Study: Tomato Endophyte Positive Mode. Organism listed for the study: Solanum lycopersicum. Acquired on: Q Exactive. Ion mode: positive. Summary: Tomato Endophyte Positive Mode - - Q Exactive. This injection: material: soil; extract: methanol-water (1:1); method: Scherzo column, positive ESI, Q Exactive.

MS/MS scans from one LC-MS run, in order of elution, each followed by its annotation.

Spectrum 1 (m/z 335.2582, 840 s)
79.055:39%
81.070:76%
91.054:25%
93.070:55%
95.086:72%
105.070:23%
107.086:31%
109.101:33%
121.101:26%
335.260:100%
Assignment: Ion formula C21H35O3+; adduct and structure open. Estimated probability 1.00.
Peak assignments: 335.260 C21H35O3+ (precursor); 121.101 C9H13+; 109.101 C8H13+; 107.086 C8H11+; 105.070 C8H9+; 95.086 C7H11+; 93.070 C7H9+; 91.054 C7H7+; 81.070 C6H9+; 79.055 C6H7+

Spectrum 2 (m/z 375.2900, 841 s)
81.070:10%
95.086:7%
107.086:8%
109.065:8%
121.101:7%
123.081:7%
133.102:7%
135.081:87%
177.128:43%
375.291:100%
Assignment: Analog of 5-(1,2,4a,5-tetramethyl-7-oxo-3,4,8,8a-tetrahydro-2H-naphthalen-1-yl)-3-methylpentanoic acid (CC1=CC(=O)CC2C1(C)CCC(C)C2(C)CCC(C)CC(=O)O); mass difference +54.0470, +C4H6. Ion C24H39O3+, neutral C24H38O3. Treat the relationship as a lead only.
Peak assignments: 375.291 C24H39O3+ (precursor); 177.128 C12H17O+; 135.081 C9H11O+; 133.102 C10H13+; 123.081 C8H11O+; 121.101 C9H13+; 109.065 C7H9O+; 107.086 C8H11+; 95.086 C7H11+; 81.070 C6H9+

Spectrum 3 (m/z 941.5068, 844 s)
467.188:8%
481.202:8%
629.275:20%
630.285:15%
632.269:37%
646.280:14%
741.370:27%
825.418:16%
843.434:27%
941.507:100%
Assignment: Unknown.

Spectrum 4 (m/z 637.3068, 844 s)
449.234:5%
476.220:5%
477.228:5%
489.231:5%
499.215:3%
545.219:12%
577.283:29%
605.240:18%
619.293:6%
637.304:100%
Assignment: No annotation.

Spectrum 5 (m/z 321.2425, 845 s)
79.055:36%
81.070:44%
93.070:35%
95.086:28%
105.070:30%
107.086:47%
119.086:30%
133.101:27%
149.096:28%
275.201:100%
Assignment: Ion formula C20H33O3+; adduct and structure open. Estimated probability 1.00.
Peak assignments: 275.201 C18H27O2+ loss of C2H6O; 149.096 C10H13O+; 133.101 C10H13+; 119.086 C9H11+; 107.086 C8H11+; 105.070 C8H9+; 95.086 C7H11+; 93.070 C7H9+; 81.070 C6H9+; 79.055 C6H7+

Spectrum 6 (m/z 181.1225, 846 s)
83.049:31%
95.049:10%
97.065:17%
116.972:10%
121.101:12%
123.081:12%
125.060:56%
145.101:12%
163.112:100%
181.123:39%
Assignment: Ion C11H17O2+, likely [M+H]+ of C11H16O2; structure open. Estimated probability 0.95.
Candidates for C11H16O2 [M+H]+, with the chance of each: 3-methyl-1-(7-oxabicyclo[2.2.1]heptan-2-yl)but-2-en-1-one, CC(C)=CC(=O)C1CC2CCC1O2 (0.10); 2,2-dimethyl-5,6,7,8-tetrahydro-3H-chromen-4-one, CC1(C)CC(=O)C2=C(CCCC2)O1 (0.06); CC(C)=CC(=O)CC1CCCC1=O (in silico) (0.03); not listed (0.81)
Peak assignments: 181.123 C11H17O2+ (precursor); 163.112 C11H15O+ loss of H2O; 145.101 C11H13+ loss of 2 H2O; 125.060 C7H9O2+ loss of C4H8; 123.081 C8H11O+ loss of C3H6O; 121.101 C9H13+ loss of C2H4O2; 97.065 C6H9O+ loss of C5H8O; 95.049 C6H7O+ loss of C5H10O; 83.049 C5H7O+ loss of C6H10O

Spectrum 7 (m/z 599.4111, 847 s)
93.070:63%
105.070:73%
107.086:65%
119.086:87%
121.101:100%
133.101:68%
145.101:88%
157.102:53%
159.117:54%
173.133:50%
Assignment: Ion formula C40H55O4+; adduct and structure open. Likely class: Prenol lipids. Estimated probability 0.94.
Peak assignments: 173.133 C13H17+; 159.117 C12H15+; 157.102 C12H13+; 145.101 C11H13+; 133.101 C10H13+; 121.101 C9H13+; 119.086 C9H11+; 107.086 C8H11+; 105.070 C8H9+; 93.070 C7H9+

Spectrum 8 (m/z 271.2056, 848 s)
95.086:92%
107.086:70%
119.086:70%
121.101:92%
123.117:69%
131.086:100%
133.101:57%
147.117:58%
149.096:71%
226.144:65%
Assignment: Unassigned.

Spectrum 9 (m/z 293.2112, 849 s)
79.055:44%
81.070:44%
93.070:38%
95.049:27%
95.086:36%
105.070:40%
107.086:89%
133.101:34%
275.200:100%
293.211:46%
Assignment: Ion formula C18H29O3+; adduct and structure open. Estimated probability 1.00.
Peak assignments: 293.211 C18H29O3+ (precursor); 275.200 C18H27O2+ loss of H2O; 133.101 C10H13+; 107.086 C8H11+; 105.070 C8H9+; 95.086 C7H11+; 95.049 C6H7O+; 93.070 C7H9+; 81.070 C6H9+; 79.055 C6H7+

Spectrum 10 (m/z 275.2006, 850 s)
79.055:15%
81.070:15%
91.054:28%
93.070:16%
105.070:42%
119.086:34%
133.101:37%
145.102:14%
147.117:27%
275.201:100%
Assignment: Ion formula C18H27O2+; adduct and structure open. Estimated probability 1.00.
Peak assignments: 275.201 C18H27O2+ (precursor); 147.117 C11H15+; 145.102 C11H13+; 133.101 C10H13+; 119.086 C9H11+; 105.070 C8H9+; 93.070 C7H9+; 91.054 C7H7+; 81.070 C6H9+; 79.055 C6H7+

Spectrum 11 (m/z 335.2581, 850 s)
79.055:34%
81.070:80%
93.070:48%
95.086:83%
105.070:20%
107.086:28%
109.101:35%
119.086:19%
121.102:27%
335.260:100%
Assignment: Ion formula C21H35O3+; adduct and structure open. Estimated probability 1.00.
Peak assignments: 335.260 C21H35O3+ (precursor); 121.102 C9H13+; 119.086 C9H11+; 109.101 C8H13+; 107.086 C8H11+; 105.070 C8H9+; 95.086 C7H11+; 93.070 C7H9+; 81.070 C6H9+; 79.055 C6H7+

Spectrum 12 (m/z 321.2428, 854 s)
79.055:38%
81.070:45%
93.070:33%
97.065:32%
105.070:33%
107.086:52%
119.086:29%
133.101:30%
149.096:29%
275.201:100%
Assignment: Ion formula C20H33O3+; adduct and structure open. Estimated probability 1.00.
Peak assignments: 275.201 C18H27O2+ loss of C2H6O; 149.096 C10H13O+; 133.101 C10H13+; 119.086 C9H11+; 107.086 C8H11+; 105.070 C8H9+; 97.065 C6H9O+; 93.070 C7H9+; 81.070 C6H9+; 79.055 C6H7+

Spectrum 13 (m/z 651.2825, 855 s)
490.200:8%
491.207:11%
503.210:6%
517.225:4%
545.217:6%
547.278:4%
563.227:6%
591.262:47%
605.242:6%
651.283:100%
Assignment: Ion C37H39N4O7+, likely [M+H]+ of C37H38N4O7; structure open. Likely class: Tetrapyrroles and derivatives. Estimated probability 0.96.
Peak assignments: 651.283 C37H39N4O7+ (precursor); 605.242 C35H33N4O6+ loss of C2H6O; 591.262 C35H35N4O5+ loss of C2H4O2; 545.217 C33H29N4O4+; 503.210 C31H27N4O3+

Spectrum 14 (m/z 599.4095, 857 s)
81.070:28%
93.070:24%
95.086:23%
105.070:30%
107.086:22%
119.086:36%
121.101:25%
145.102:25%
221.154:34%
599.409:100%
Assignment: Ion formula C40H55O4+; adduct and structure open. Estimated probability 0.96.
Peak assignments: 599.409 C40H55O4+ (precursor); 221.154 C14H21O2+; 145.102 C11H13+; 121.101 C9H13+; 119.086 C9H11+; 107.086 C8H11+; 105.070 C8H9+; 95.086 C7H11+; 93.070 C7H9+; 81.070 C6H9+

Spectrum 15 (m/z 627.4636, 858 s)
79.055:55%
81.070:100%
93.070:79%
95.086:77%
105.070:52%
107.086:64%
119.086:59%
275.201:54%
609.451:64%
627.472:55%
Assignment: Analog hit: DG 36:6 | [M+H-H2O]+ | delta +31.9898 | +O2. Ion formula C39H63O6+. The formula is firmer than the structure.
Peak assignments: 119.086 C9H11+; 107.086 C8H11+; 105.070 C8H9+; 95.086 C7H11+; 93.070 C7H9+; 81.070 C6H9+; 79.055 C6H7+

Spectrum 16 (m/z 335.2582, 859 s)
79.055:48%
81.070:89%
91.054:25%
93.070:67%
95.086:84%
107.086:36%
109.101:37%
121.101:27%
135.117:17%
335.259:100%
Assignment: Ion formula C21H35O3+; adduct and structure open. Estimated probability 1.00.
Peak assignments: 335.259 C21H35O3+ (precursor); 135.117 C10H15+; 121.101 C9H13+; 109.101 C8H13+; 107.086 C8H11+; 95.086 C7H11+; 93.070 C7H9+; 91.054 C7H7+; 81.070 C6H9+; 79.055 C6H7+

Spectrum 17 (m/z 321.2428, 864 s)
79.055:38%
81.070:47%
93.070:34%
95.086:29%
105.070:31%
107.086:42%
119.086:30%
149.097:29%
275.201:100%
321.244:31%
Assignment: Ion formula C20H33O3+; adduct and structure open. Estimated probability 1.00.
Peak assignments: 321.244 C20H33O3+ (precursor); 275.201 C18H27O2+ loss of C2H6O; 149.097 C10H13O+; 119.086 C9H11+; 107.086 C8H11+; 105.070 C8H9+; 95.086 C7H11+; 93.070 C7H9+; 81.070 C6H9+; 79.055 C6H7+

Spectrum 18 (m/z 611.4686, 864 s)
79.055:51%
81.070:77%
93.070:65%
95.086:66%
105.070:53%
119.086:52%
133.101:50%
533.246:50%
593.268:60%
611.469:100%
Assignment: Ion formula C39H63O5+; adduct and structure open. Estimated probability 0.99.
Peak assignments: 611.469 C39H63O5+ (precursor); 133.101 C10H13+; 119.086 C9H11+; 105.070 C8H9+; 95.086 C7H11+; 93.070 C7H9+; 81.070 C6H9+; 79.055 C6H7+

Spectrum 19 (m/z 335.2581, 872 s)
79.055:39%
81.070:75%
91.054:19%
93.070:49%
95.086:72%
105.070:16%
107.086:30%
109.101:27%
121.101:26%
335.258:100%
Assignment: Ion formula C21H35O3+; adduct and structure open. Estimated probability 1.00.
Peak assignments: 335.258 C21H35O3+ (precursor); 121.101 C9H13+; 109.101 C8H13+; 107.086 C8H11+; 105.070 C8H9+; 95.086 C7H11+; 93.070 C7H9+; 91.054 C7H7+; 81.070 C6H9+; 79.055 C6H7+

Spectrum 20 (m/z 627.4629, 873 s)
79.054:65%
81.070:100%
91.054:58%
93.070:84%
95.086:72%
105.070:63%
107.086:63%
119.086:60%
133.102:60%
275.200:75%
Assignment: Tentative composition C39H63O6+. Estimated probability 0.76.
Peak assignments: 275.200 C18H27O2+; 133.102 C10H13+; 119.086 C9H11+; 107.086 C8H11+; 105.070 C8H9+; 95.086 C7H11+; 93.070 C7H9+; 91.054 C7H7+; 81.070 C6H9+; 79.054 C6H7+

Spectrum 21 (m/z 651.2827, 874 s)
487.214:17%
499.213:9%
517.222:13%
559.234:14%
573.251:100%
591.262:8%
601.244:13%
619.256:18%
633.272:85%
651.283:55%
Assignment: Ion C37H39N4O7+, likely [M+H]+ of C37H38N4O7; structure open. Likely class: Tetrapyrroles and derivatives. Estimated probability 0.96.
Peak assignments: 651.283 C37H39N4O7+ (precursor); 633.272 C37H37N4O6+ loss of H2O; 619.256 C36H35N4O6+ loss of CH4O; 601.244 C36H33N4O5+ loss of CH6O2; 591.262 C35H35N4O5+ loss of C2H4O2; 573.251 C35H33N4O4+ loss of C2H6O3; 559.234 C34H31N4O4+ loss of C3H8O3

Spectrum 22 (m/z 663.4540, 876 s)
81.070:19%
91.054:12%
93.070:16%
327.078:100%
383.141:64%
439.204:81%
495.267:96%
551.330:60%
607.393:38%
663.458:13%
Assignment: Unknown.

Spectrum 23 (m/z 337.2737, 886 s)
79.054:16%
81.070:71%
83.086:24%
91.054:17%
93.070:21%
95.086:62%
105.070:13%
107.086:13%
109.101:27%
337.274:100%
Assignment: Ion formula C21H37O3+; adduct and structure open. Estimated probability 1.00.
Peak assignments: 337.274 C21H37O3+ (precursor); 109.101 C8H13+; 107.086 C8H11+; 105.070 C8H9+; 95.086 C7H11+; 93.070 C7H9+; 91.054 C7H7+; 83.086 C6H11+; 81.070 C6H9+; 79.054 C6H7+

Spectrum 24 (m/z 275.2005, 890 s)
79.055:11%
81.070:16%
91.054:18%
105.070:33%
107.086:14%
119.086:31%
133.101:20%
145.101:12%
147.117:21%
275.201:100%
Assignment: Ion formula C18H27O2+; adduct and structure open. May be an in-source fragment. Estimated probability 1.00.
Peak assignments: 275.201 C18H27O2+ (precursor); 147.117 C11H15+; 145.101 C11H13+; 133.101 C10H13+; 119.086 C9H11+; 107.086 C8H11+; 105.070 C8H9+; 91.054 C7H7+; 81.070 C6H9+; 79.055 C6H7+

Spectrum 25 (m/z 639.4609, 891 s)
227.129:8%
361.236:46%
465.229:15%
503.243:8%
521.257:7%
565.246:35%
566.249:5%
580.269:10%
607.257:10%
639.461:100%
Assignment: Not annotated.

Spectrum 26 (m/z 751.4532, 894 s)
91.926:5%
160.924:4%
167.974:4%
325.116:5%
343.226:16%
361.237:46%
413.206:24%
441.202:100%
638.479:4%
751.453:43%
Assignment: Unknown.

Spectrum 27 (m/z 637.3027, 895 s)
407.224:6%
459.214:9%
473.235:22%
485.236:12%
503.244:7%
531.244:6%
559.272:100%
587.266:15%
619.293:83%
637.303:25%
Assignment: Ion C37H41N4O6+, likely [M+H]+ of C37H40N4O6; structure open. Estimated probability 0.96.
Peak assignments: 637.303 C37H41N4O6+ (precursor); 619.293 C37H39N4O5+ loss of H2O; 587.266 C36H35N4O4+ loss of CH6O2; 559.272 C35H35N4O3+ loss of C2H6O3

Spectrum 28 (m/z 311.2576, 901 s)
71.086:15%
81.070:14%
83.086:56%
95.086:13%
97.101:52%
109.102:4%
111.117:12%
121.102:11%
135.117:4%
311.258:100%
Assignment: Ion formula C19H35O3+; adduct and structure open. Estimated probability 1.00.
Peak assignments: 311.258 C19H35O3+ (precursor); 135.117 C10H15+; 121.102 C9H13+; 111.117 C8H15+; 109.102 C8H13+; 97.101 C7H13+; 95.086 C7H11+; 83.086 C6H11+; 81.070 C6H9+; 71.086 C5H11+

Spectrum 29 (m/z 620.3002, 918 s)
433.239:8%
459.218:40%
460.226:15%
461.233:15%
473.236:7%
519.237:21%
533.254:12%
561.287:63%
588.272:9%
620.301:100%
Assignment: No annotation.

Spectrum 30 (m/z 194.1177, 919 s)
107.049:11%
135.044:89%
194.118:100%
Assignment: Ion formula C11H16NO2+; adduct and structure open. Estimated probability 0.99.
Peak assignments: 194.118 C11H16NO2+ (precursor); 135.044 C8H7O2+ loss of C3H9N; 107.049 C7H7O+ loss of C4H9NO

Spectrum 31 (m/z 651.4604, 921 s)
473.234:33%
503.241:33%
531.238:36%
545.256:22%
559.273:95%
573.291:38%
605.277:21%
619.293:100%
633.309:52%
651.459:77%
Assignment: No confident match or formula.

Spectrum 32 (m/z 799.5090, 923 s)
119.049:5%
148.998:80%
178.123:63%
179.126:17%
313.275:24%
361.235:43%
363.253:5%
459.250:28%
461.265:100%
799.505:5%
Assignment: Unassigned.

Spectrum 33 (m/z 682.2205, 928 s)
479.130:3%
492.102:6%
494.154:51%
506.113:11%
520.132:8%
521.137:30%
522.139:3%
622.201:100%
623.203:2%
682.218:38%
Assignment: No annotation.

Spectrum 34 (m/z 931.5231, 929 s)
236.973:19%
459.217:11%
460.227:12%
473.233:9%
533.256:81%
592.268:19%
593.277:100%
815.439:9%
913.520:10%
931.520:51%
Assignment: Not annotated.

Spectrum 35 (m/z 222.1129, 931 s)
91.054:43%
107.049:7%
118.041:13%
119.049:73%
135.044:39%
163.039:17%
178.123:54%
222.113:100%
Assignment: Ion formula C12H16NO3+; adduct and structure open. Estimated probability 1.00.
Peak assignments: 222.113 C12H16NO3+ (precursor); 178.123 C11H16NO+ loss of CO2; 163.039 C9H7O3+ loss of C3H9N; 135.044 C8H7O2+ loss of C4H9NO; 119.049 C8H7O+; 118.041 C8H6O+•; 107.049 C7H7O+; 91.054 C7H7+

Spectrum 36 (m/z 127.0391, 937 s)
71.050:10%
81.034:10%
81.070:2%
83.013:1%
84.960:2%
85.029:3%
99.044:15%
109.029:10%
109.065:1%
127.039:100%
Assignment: Ion formula C6H7O3+; adduct and structure open. Estimated probability 1.00.
Peak assignments: 127.039 C6H7O3+ (precursor); 109.029 C6H5O2+ loss of H2O; 99.044 C5H7O2+ loss of CO; 85.029 C4H5O2+ loss of C2H2O; 83.013 C4H3O2+ loss of C2H4O; 81.034 C5H5O+ loss of CH2O2; 71.050 C4H7O+ loss of C2O2

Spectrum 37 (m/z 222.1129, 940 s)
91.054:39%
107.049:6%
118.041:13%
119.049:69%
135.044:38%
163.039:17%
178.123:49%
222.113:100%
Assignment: Ion formula C12H16NO3+; adduct and structure open. Estimated probability 1.00.
Peak assignments: 222.113 C12H16NO3+ (precursor); 178.123 C11H16NO+ loss of CO2; 163.039 C9H7O3+ loss of C3H9N; 135.044 C8H7O2+ loss of C4H9NO; 119.049 C8H7O+; 118.041 C8H6O+•; 107.049 C7H7O+; 91.054 C7H7+

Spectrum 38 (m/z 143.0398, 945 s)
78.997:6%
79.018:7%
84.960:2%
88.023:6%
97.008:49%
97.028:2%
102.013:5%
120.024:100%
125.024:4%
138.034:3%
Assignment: Unassigned.
